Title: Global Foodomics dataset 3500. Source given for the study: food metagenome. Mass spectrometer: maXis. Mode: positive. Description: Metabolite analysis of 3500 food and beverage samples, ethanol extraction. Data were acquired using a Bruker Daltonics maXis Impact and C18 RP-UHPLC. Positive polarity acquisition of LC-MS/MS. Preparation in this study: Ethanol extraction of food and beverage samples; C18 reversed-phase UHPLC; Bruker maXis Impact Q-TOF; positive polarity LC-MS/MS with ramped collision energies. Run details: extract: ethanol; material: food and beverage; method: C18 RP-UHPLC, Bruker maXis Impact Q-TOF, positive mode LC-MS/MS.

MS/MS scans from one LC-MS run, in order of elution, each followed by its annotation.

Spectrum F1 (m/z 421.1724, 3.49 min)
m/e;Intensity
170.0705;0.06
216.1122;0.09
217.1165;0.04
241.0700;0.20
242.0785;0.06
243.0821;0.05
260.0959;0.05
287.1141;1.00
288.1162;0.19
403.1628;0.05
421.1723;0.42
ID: Ion C19H25N4O7+, likely [M+H]+ of C19H24N4O7; structure open. Likely class: Pteridines and derivatives. Estimated probability 0.94.
Candidates for C19H24N4O7 [M+H]+, with the chance of each: 0.08 Cc1cc2nc3c(=O)[nH]c(=O)nc-3n(CC(O)C(O)C(O)CO)c2cc1CCCO (in silico); 0.04 Cc1cc2nc3c(=O)n(C(C)O)c(=O)nc-3n(CC(O)C(O)C(O)CO)c2cc1C; 0.88 not listed

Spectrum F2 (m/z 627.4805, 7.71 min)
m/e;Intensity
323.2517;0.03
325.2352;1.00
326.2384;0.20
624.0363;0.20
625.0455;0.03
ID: Ion formula C34H68NaO8+; adduct and structure open. Estimated probability 0.93.

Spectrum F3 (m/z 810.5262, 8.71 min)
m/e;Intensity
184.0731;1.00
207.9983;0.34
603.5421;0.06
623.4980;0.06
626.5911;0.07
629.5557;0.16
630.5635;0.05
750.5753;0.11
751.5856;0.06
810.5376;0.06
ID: Ion formula C44H77NO10P+; adduct and structure open. Likely class: Glycerophospholipids. Estimated probability 0.94.

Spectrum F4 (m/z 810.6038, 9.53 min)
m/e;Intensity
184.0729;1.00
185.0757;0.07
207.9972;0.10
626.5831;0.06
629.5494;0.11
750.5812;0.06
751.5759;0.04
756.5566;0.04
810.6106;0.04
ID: Lipid: PC 38:4 (C46H84NO8P, [M+H]+).

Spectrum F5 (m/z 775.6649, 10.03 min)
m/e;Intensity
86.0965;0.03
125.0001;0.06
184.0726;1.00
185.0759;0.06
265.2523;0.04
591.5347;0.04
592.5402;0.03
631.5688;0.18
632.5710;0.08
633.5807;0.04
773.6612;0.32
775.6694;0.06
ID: Lipid: SM 39:0;O2 (C44H91N2O6P, [M+H]+).

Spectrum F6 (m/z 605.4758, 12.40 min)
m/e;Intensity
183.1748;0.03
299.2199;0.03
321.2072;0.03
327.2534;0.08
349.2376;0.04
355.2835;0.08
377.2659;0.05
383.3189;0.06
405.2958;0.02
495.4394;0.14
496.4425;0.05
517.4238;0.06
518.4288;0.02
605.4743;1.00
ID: Best ion formula, uncertain: C35H66NaO6+.

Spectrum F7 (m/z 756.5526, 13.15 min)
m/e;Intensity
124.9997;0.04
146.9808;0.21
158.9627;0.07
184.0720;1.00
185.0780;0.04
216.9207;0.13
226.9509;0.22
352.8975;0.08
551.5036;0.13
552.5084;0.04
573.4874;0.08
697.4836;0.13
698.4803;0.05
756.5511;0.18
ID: Ion C42H79NO8P+, likely [M+H]+ of C42H78NO8P; structure open. Likely class: Glycerophospholipids. Estimated probability 1.00.
